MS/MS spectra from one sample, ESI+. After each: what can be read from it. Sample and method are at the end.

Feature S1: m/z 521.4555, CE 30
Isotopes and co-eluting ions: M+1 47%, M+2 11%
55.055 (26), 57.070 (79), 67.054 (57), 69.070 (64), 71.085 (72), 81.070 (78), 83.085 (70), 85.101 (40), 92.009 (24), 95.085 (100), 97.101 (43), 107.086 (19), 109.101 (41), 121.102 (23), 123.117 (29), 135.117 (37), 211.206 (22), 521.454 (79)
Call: The ion is C33H61O4+. Likely class: Glycerolipids. (p = 0.99). Observed at 24.1 min.
Peak formulas, by exact mass: m/z 521.454 C33H61O4+ (precursor); m/z 211.206 C14H27O+; m/z 135.117 C10H15+; m/z 123.117 C9H15+; m/z 121.102 C9H13+; m/z 109.101 C8H13+; m/z 107.086 C8H11+; m/z 97.101 C7H13+; m/z 95.085 C7H11+; m/z 85.101 C6H13+; m/z 83.085 C6H11+; m/z 81.070 C6H9+; m/z 71.085 C5H11+; m/z 69.070 C5H9+; m/z 67.054 C5H7+; m/z 57.070 C4H9+; m/z 55.055 C4H7+

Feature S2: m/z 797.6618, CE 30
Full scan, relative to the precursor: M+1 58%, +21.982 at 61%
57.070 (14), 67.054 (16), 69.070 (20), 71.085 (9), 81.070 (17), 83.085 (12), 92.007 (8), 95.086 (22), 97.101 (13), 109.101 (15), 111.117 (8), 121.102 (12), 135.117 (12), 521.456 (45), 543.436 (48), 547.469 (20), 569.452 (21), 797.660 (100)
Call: Ion C49H90NaO6+, likely [M+Na]+ of C49H90O6; structure open. Likely class: Glycerolipids. (p = 0.93). Observed at 24.1 min.
Peak formulas, by exact mass: m/z 797.660 C49H90NaO6+ (precursor); m/z 569.452 C35H62NaO4+; m/z 547.469 C33H64NaO4+; m/z 543.436 C33H60NaO4+; m/z 521.456 C33H61O4+; m/z 135.117 C10H15+; m/z 121.102 C9H13+; m/z 111.117 C8H15+; m/z 109.101 C8H13+; m/z 97.101 C7H13+; m/z 95.086 C7H11+; m/z 83.085 C6H11+; m/z 81.070 C6H9+; m/z 71.085 C5H11+; m/z 69.070 C5H9+; m/z 67.054 C5H7+; m/z 57.070 C4H9+

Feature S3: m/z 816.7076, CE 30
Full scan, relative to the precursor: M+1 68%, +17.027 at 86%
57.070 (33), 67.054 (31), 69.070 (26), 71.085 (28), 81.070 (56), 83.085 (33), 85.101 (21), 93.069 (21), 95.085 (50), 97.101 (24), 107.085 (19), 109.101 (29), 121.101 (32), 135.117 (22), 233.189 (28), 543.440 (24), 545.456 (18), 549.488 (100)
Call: Level 3: TG 48:4 | C51H90O6 | [M+NH4]+. Only the total of carbons and double bonds is known. Observed at 24.1 min.
Peak formulas, by exact mass: m/z 549.488 C35H65O4+; m/z 545.456 C35H61O4+; m/z 543.440 C35H59O4+; m/z 233.189 C16H25O+; m/z 135.117 C10H15+; m/z 121.101 C9H13+; m/z 109.101 C8H13+; m/z 107.085 C8H11+; m/z 97.101 C7H13+; m/z 95.085 C7H11+; m/z 93.069 C7H9+; m/z 85.101 C6H13+; m/z 83.085 C6H11+; m/z 81.070 C6H9+; m/z 71.085 C5H11+; m/z 69.070 C5H9+; m/z 67.054 C5H7+; m/z 57.070 C4H9+

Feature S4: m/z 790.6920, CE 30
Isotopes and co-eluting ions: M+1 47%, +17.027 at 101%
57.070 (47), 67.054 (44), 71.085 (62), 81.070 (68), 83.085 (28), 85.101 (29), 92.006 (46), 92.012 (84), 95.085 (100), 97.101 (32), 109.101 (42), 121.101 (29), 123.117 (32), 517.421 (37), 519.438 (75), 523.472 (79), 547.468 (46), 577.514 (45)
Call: [M+NH4]+ of TG 46:3, C49H88O6 (rule-based lipid annotation). Only the total of carbons and double bonds is known. Observed at 24.1 min.
Peak formulas, by exact mass: m/z 523.472 C33H63O4+; m/z 519.438 C33H59O4+; m/z 123.117 C9H15+; m/z 121.101 C9H13+; m/z 109.101 C8H13+; m/z 97.101 C7H13+; m/z 95.085 C7H11+; m/z 85.101 C6H13+; m/z 83.085 C6H11+; m/z 81.070 C6H9+; m/z 71.085 C5H11+; m/z 67.054 C5H7+; m/z 57.070 C4H9+

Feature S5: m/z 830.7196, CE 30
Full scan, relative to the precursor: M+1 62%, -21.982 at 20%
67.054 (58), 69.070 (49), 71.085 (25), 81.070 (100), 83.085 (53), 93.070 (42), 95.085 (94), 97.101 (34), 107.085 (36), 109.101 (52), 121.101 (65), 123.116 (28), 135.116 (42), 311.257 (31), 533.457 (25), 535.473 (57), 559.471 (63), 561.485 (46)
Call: Level 3: TG 49:4 | C52H92O6 | [M+NH4]+. Only the total of carbons and double bonds is known. Observed at 24.1 min.
Peak formulas, by exact mass: m/z 561.485 C36H65O4+; m/z 559.471 C36H63O4+; m/z 311.257 C19H35O3+; m/z 135.116 C10H15+; m/z 123.116 C9H15+; m/z 121.101 C9H13+; m/z 109.101 C8H13+; m/z 107.085 C8H11+; m/z 97.101 C7H13+; m/z 95.085 C7H11+; m/z 93.070 C7H9+; m/z 83.085 C6H11+; m/z 81.070 C6H9+; m/z 71.085 C5H11+; m/z 69.070 C5H9+; m/z 67.054 C5H7+

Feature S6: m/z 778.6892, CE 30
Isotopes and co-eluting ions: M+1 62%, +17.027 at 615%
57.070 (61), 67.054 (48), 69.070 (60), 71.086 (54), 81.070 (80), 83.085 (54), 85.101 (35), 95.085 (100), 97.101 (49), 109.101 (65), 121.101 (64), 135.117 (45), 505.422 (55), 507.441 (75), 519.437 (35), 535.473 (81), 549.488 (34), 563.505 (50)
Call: [M+NH4]+ of TG 45:2, C48H88O6 (rule-based lipid annotation). Sum composition; the individual chains are not resolved. Observed at 24.1 min.
Peak formulas, by exact mass: m/z 535.473 C34H63O4+; m/z 507.441 C32H59O4+; m/z 505.422 C32H57O4+; m/z 135.117 C10H15+; m/z 121.101 C9H13+; m/z 109.101 C8H13+; m/z 97.101 C7H13+; m/z 95.085 C7H11+; m/z 85.101 C6H13+; m/z 83.085 C6H11+; m/z 81.070 C6H9+; m/z 71.086 C5H11+; m/z 69.070 C5H9+; m/z 67.054 C5H7+; m/z 57.070 C4H9+

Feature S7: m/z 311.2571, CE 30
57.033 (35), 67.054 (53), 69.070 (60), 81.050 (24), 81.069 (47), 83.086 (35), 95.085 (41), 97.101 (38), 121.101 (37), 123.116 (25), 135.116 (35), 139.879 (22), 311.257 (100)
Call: The ion is C19H35O3+. (p = 0.99) Possibly an in-source product of S5. Observed at 24.1 min.
Peak formulas, by exact mass: m/z 311.257 C19H35O3+ (precursor); m/z 135.116 C10H15+; m/z 123.116 C9H15+; m/z 121.101 C9H13+; m/z 97.101 C7H13+; m/z 95.085 C7H11+; m/z 83.086 C6H11+; m/z 81.069 C6H9+; m/z 69.070 C5H9+; m/z 67.054 C5H7+; m/z 57.033 C3H5O+

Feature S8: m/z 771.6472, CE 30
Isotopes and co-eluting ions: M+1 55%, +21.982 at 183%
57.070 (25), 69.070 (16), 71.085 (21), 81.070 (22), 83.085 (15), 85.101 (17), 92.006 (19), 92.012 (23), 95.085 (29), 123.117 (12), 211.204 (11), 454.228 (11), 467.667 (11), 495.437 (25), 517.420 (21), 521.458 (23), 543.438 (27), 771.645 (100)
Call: Ion formula probably C47H88NaO6+. Observed at 24.1 min.
Peak formulas, by exact mass: m/z 771.645 C47H88NaO6+ (precursor); m/z 543.438 C33H60NaO4+; m/z 517.420 C31H58NaO4+; m/z 495.437 C29H60NaO4+; m/z 211.204 C14H27O+; m/z 123.117 C9H15+; m/z 95.085 C7H11+; m/z 85.101 C6H13+; m/z 83.085 C6H11+; m/z 81.070 C6H9+; m/z 71.085 C5H11+; m/z 69.070 C5H9+; m/z 57.070 C4H9+

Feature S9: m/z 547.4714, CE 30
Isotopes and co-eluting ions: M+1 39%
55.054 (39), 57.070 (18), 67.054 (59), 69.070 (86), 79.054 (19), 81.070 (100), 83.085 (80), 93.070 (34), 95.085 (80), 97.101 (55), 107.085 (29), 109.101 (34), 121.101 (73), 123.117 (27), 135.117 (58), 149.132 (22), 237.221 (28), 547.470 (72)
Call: The ion is C35H63O4+. Likely class: Glycerolipids. (p = 0.99). Observed at 24.2 min.
Peak formulas, by exact mass: m/z 547.470 C35H63O4+ (precursor); m/z 237.221 C16H29O+; m/z 149.132 C11H17+; m/z 135.117 C10H15+; m/z 123.117 C9H15+; m/z 121.101 C9H13+; m/z 109.101 C8H13+; m/z 107.085 C8H11+; m/z 97.101 C7H13+; m/z 95.085 C7H11+; m/z 93.070 C7H9+; m/z 83.085 C6H11+; m/z 81.070 C6H9+; m/z 79.054 C6H7+; m/z 69.070 C5H9+; m/z 67.054 C5H7+; m/z 57.070 C4H9+; m/z 55.054 C4H7+

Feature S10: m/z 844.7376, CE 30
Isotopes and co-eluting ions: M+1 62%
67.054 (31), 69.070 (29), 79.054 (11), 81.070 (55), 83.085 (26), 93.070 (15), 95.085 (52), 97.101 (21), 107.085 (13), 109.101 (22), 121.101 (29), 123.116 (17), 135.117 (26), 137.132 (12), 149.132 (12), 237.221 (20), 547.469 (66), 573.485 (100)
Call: triacylglycerol; TG 50:4; C53H94O6; [M+NH4]+. Sum composition; the individual chains are not resolved. Observed at 24.2 min.
Peak formulas, by exact mass: m/z 573.485 C37H65O4+; m/z 547.469 C35H63O4+; m/z 237.221 C16H29O+; m/z 149.132 C11H17+; m/z 137.132 C10H17+; m/z 135.117 C10H15+; m/z 123.116 C9H15+; m/z 121.101 C9H13+; m/z 109.101 C8H13+; m/z 107.085 C8H11+; m/z 97.101 C7H13+; m/z 95.085 C7H11+; m/z 93.070 C7H9+; m/z 83.085 C6H11+; m/z 81.070 C6H9+; m/z 79.054 C6H7+; m/z 69.070 C5H9+; m/z 67.054 C5H7+

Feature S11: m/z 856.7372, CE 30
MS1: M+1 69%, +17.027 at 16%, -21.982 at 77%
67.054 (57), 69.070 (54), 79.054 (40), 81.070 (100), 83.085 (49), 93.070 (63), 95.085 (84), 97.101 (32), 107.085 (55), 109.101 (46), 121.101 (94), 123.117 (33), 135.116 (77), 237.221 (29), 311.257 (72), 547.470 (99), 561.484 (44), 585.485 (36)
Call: Level 3: TG 51:5 | C54H94O6 | [M+NH4]+. Observed at 24.2 min.
Peak formulas, by exact mass: m/z 585.485 C38H65O4+; m/z 547.470 C35H63O4+; m/z 311.257 C19H35O3+; m/z 237.221 C16H29O+; m/z 135.116 C10H15+; m/z 123.117 C9H15+; m/z 121.101 C9H13+; m/z 109.101 C8H13+; m/z 107.085 C8H11+; m/z 97.101 C7H13+; m/z 95.085 C7H11+; m/z 93.070 C7H9+; m/z 83.085 C6H11+; m/z 81.070 C6H9+; m/z 79.054 C6H7+; m/z 69.070 C5H9+; m/z 67.054 C5H7+

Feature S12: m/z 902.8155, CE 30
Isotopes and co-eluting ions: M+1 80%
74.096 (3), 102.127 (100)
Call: The ion is C57H108NO6+. Likely class: Glycerolipids. (p = 0.98). Observed at 24.2 min.

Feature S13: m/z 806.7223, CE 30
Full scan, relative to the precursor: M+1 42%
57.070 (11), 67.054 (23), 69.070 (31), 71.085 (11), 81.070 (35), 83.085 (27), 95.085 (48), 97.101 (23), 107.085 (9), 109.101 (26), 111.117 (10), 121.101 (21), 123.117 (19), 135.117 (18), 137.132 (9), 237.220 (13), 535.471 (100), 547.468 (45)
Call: [M+NH4]+ of TG 47:2, C50H92O6 (rule-based lipid annotation). Sum composition; the individual chains are not resolved. Observed at 24.2 min.
Peak formulas, by exact mass: m/z 535.471 C34H63O4+; m/z 237.220 C16H29O+; m/z 137.132 C10H17+; m/z 135.117 C10H15+; m/z 123.117 C9H15+; m/z 121.101 C9H13+; m/z 111.117 C8H15+; m/z 109.101 C8H13+; m/z 107.085 C8H11+; m/z 97.101 C7H13+; m/z 95.085 C7H11+; m/z 83.085 C6H11+; m/z 81.070 C6H9+; m/z 71.085 C5H11+; m/z 69.070 C5H9+; m/z 67.054 C5H7+; m/z 57.070 C4H9+

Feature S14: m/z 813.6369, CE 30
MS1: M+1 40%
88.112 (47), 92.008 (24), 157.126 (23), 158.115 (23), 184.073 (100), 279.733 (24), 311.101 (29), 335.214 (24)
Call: Unassigned. Observed at 24.2 min.

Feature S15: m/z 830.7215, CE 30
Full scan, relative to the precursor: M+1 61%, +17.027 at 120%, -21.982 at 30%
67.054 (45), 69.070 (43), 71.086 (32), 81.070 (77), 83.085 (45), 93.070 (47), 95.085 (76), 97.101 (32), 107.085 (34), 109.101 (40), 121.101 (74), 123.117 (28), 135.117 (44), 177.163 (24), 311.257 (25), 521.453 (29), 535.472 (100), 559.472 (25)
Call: Lipid: TG 49:4 (C52H92O6, [M+NH4]+). Observed at 24.2 min.
Peak formulas, by exact mass: m/z 559.472 C36H63O4+; m/z 535.472 C34H63O4+; m/z 311.257 C19H35O3+; m/z 177.163 C13H21+; m/z 135.117 C10H15+; m/z 123.117 C9H15+; m/z 121.101 C9H13+; m/z 109.101 C8H13+; m/z 107.085 C8H11+; m/z 97.101 C7H13+; m/z 95.085 C7H11+; m/z 93.070 C7H9+; m/z 83.085 C6H11+; m/z 81.070 C6H9+; m/z 71.086 C5H11+; m/z 69.070 C5H9+; m/z 67.054 C5H7+

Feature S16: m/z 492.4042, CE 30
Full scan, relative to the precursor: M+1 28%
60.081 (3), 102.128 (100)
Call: Ion formula probably C30H54NO4+. (p = 0.81). Observed at 24.2 min.

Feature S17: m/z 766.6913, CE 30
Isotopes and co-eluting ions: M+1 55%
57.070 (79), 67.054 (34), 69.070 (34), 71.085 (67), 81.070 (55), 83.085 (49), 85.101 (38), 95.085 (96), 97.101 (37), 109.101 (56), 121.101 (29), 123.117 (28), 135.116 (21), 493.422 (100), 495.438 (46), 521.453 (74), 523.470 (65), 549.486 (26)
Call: Lipid: TG 44:1 (C47H88O6, [M+NH4]+). Only the total of carbons and double bonds is known. Observed at 24.3 min.
Peak formulas, by exact mass: m/z 549.486 C35H65O4+; m/z 523.470 C33H63O4+; m/z 521.453 C33H61O4+; m/z 495.438 C31H59O4+; m/z 135.116 C10H15+; m/z 123.117 C9H15+; m/z 121.101 C9H13+; m/z 109.101 C8H13+; m/z 97.101 C7H13+; m/z 95.085 C7H11+; m/z 85.101 C6H13+; m/z 83.085 C6H11+; m/z 81.070 C6H9+; m/z 71.085 C5H11+; m/z 69.070 C5H9+; m/z 67.054 C5H7+; m/z 57.070 C4H9+

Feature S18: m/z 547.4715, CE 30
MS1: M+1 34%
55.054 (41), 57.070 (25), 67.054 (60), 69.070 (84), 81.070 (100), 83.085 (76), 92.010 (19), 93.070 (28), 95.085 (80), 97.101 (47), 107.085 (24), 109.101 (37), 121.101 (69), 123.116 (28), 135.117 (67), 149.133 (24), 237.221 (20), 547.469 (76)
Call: The ion is C35H63O4+. Likely class: Glycerolipids. (p = 0.99). Observed at 24.3 min.
Peak formulas, by exact mass: m/z 547.469 C35H63O4+ (precursor); m/z 237.221 C16H29O+; m/z 149.133 C11H17+; m/z 135.117 C10H15+; m/z 123.116 C9H15+; m/z 121.101 C9H13+; m/z 109.101 C8H13+; m/z 107.085 C8H11+; m/z 97.101 C7H13+; m/z 95.085 C7H11+; m/z 93.070 C7H9+; m/z 83.085 C6H11+; m/z 81.070 C6H9+; m/z 69.070 C5H9+; m/z 67.054 C5H7+; m/z 57.070 C4H9+; m/z 55.054 C4H7+

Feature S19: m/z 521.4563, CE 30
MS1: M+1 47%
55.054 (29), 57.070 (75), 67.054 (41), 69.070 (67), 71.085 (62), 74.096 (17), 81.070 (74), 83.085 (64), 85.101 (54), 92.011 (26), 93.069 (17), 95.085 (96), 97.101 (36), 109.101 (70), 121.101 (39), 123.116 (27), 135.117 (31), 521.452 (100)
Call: No annotation. Observed at 24.3 min.

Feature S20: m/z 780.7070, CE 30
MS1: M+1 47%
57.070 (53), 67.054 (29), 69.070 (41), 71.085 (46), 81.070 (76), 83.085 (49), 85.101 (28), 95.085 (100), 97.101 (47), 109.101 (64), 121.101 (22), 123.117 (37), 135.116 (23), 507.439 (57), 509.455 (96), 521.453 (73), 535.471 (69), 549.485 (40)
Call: triacylglycerol; TG 45:1; C48H90O6; [M+NH4]+. Sum composition; the individual chains are not resolved. Observed at 24.3 min.
Peak formulas, by exact mass: m/z 549.485 C35H65O4+; m/z 535.471 C34H63O4+; m/z 509.455 C32H61O4+; m/z 507.439 C32H59O4+; m/z 135.116 C10H15+; m/z 123.117 C9H15+; m/z 121.101 C9H13+; m/z 109.101 C8H13+; m/z 97.101 C7H13+; m/z 95.085 C7H11+; m/z 85.101 C6H13+; m/z 83.085 C6H11+; m/z 81.070 C6H9+; m/z 71.085 C5H11+; m/z 69.070 C5H9+; m/z 67.054 C5H7+; m/z 57.070 C4H9+

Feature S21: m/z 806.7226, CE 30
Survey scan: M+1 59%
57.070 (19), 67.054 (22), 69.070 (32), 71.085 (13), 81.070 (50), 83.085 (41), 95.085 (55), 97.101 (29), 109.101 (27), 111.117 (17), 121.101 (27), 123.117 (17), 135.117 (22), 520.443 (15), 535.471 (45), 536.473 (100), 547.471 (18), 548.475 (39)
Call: Lipid: TG 47:2 (C50H92O6, [M+NH4]+). Observed at 24.3 min.
Peak formulas, by exact mass: m/z 547.471 C35H63O4+; m/z 535.471 C34H63O4+; m/z 135.117 C10H15+; m/z 123.117 C9H15+; m/z 121.101 C9H13+; m/z 111.117 C8H15+; m/z 109.101 C8H13+; m/z 97.101 C7H13+; m/z 95.085 C7H11+; m/z 83.085 C6H11+; m/z 81.070 C6H9+; m/z 71.085 C5H11+; m/z 69.070 C5H9+; m/z 67.054 C5H7+; m/z 57.070 C4H9+

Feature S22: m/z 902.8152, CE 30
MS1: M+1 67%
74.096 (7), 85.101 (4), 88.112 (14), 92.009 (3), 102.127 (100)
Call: The ion is C57H108NO6+. Likely class: Glycerolipids. (p = 0.98). Observed at 24.3 min.
Peak formulas, by exact mass: m/z 85.101 C6H13+

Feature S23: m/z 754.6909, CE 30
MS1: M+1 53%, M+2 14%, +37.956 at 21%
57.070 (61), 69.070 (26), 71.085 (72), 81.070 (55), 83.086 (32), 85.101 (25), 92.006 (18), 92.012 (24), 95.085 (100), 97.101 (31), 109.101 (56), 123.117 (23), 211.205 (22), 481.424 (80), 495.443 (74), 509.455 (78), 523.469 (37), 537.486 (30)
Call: triacylglycerol; TG 43:0; C46H88O6; [M+NH4]+. Observed at 24.3 min.
Peak formulas, by exact mass: m/z 537.486 C34H65O4+; m/z 509.455 C32H61O4+; m/z 481.424 C30H57O4+; m/z 211.205 C14H27O+; m/z 123.117 C9H15+; m/z 109.101 C8H13+; m/z 97.101 C7H13+; m/z 95.085 C7H11+; m/z 85.101 C6H13+; m/z 83.086 C6H11+; m/z 81.070 C6H9+; m/z 71.085 C5H11+; m/z 69.070 C5H9+; m/z 57.070 C4H9+

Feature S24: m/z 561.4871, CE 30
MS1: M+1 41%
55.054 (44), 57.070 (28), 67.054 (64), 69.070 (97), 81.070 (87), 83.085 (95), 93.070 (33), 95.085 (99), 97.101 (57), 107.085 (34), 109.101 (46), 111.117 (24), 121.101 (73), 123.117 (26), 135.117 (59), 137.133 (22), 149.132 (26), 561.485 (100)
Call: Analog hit: DG 34:1 | [M+H-H2O]+ | delta -16.0313 | -CH4. (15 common, 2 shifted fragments) That gives C36H65O4+. The link is tentative. Observed at 24.4 min.
Peak formulas, by exact mass: m/z 561.485 C36H65O4+ (precursor); m/z 149.132 C11H17+; m/z 137.133 C10H17+; m/z 135.117 C10H15+; m/z 123.117 C9H15+; m/z 121.101 C9H13+; m/z 111.117 C8H15+; m/z 109.101 C8H13+; m/z 107.085 C8H11+; m/z 97.101 C7H13+; m/z 95.085 C7H11+; m/z 93.070 C7H9+; m/z 83.085 C6H11+; m/z 81.070 C6H9+; m/z 69.070 C5H9+; m/z 67.054 C5H7+; m/z 57.070 C4H9+; m/z 55.054 C4H7+

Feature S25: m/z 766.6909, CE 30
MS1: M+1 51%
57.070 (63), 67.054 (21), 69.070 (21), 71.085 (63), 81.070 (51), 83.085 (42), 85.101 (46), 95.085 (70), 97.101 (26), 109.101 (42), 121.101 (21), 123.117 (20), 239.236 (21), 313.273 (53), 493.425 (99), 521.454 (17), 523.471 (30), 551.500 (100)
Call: [M+NH4]+ of TG 44:1, C47H88O6 (rule-based lipid annotation). Observed at 24.4 min.
Peak formulas, by exact mass: m/z 523.471 C33H63O4+; m/z 521.454 C33H61O4+; m/z 493.425 C31H57O4+; m/z 313.273 C19H37O3+; m/z 239.236 C16H31O+; m/z 123.117 C9H15+; m/z 121.101 C9H13+; m/z 109.101 C8H13+; m/z 97.101 C7H13+; m/z 95.085 C7H11+; m/z 85.101 C6H13+; m/z 83.085 C6H11+; m/z 81.070 C6H9+; m/z 71.085 C5H11+; m/z 69.070 C5H9+; m/z 67.054 C5H7+; m/z 57.070 C4H9+

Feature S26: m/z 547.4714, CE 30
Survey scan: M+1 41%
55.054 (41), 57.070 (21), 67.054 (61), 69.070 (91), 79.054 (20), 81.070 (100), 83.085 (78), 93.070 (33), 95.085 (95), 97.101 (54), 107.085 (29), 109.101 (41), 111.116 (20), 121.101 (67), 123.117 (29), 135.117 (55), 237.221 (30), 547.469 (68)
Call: The ion is C35H63O4+. Likely class: Glycerolipids. (p = 0.99). Observed at 24.4 min.
Peak formulas, by exact mass: m/z 547.469 C35H63O4+ (precursor); m/z 237.221 C16H29O+; m/z 135.117 C10H15+; m/z 123.117 C9H15+; m/z 121.101 C9H13+; m/z 111.116 C8H15+; m/z 109.101 C8H13+; m/z 107.085 C8H11+; m/z 97.101 C7H13+; m/z 95.085 C7H11+; m/z 93.070 C7H9+; m/z 83.085 C6H11+; m/z 81.070 C6H9+; m/z 79.054 C6H7+; m/z 69.070 C5H9+; m/z 67.054 C5H7+; m/z 57.070 C4H9+; m/z 55.054 C4H7+

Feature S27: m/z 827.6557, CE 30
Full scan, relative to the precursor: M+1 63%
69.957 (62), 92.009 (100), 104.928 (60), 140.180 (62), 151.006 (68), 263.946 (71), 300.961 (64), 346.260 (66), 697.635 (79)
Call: Not annotated. Observed at 24.4 min.

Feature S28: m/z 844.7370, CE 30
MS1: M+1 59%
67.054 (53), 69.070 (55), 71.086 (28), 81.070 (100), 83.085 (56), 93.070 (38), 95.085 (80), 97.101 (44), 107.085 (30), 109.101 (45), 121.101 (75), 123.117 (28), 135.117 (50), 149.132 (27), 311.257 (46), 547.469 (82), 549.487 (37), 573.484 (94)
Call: Level 3: TG 50:4 | C53H94O6 | [M+NH4]+. Only the total of carbons and double bonds is known. Observed at 24.4 min.
Peak formulas, by exact mass: m/z 573.484 C37H65O4+; m/z 549.487 C35H65O4+; m/z 547.469 C35H63O4+; m/z 311.257 C19H35O3+; m/z 149.132 C11H17+; m/z 135.117 C10H15+; m/z 123.117 C9H15+; m/z 121.101 C9H13+; m/z 109.101 C8H13+; m/z 107.085 C8H11+; m/z 97.101 C7H13+; m/z 95.085 C7H11+; m/z 93.070 C7H9+; m/z 83.085 C6H11+; m/z 81.070 C6H9+; m/z 71.086 C5H11+; m/z 69.070 C5H9+; m/z 67.054 C5H7+

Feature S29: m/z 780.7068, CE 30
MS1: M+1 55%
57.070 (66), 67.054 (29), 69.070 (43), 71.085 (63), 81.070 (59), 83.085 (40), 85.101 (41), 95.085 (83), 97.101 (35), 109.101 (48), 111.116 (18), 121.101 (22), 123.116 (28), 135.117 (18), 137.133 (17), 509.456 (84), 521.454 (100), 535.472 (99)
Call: triacylglycerol; TG 45:1; C48H90O6; [M+NH4]+. Sum composition; the individual chains are not resolved. Observed at 24.4 min.
Peak formulas, by exact mass: m/z 535.472 C34H63O4+; m/z 521.454 C33H61O4+; m/z 509.456 C32H61O4+; m/z 137.133 C10H17+; m/z 135.117 C10H15+; m/z 123.116 C9H15+; m/z 121.101 C9H13+; m/z 111.116 C8H15+; m/z 109.101 C8H13+; m/z 97.101 C7H13+; m/z 95.085 C7H11+; m/z 85.101 C6H13+; m/z 83.085 C6H11+; m/z 81.070 C6H9+; m/z 71.085 C5H11+; m/z 69.070 C5H9+; m/z 67.054 C5H7+; m/z 57.070 C4H9+

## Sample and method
Sample origin: Mus musculus
Acquired on: Thermo Q Exactive Orbitrap
Preparation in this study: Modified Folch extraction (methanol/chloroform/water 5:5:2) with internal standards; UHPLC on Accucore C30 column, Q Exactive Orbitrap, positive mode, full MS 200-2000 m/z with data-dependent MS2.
Genotype: wild type
Strain: 3T3-L1
Material: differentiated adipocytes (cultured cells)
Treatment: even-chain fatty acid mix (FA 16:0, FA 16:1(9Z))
Dose: 100 uM
Time: 96 h
Study: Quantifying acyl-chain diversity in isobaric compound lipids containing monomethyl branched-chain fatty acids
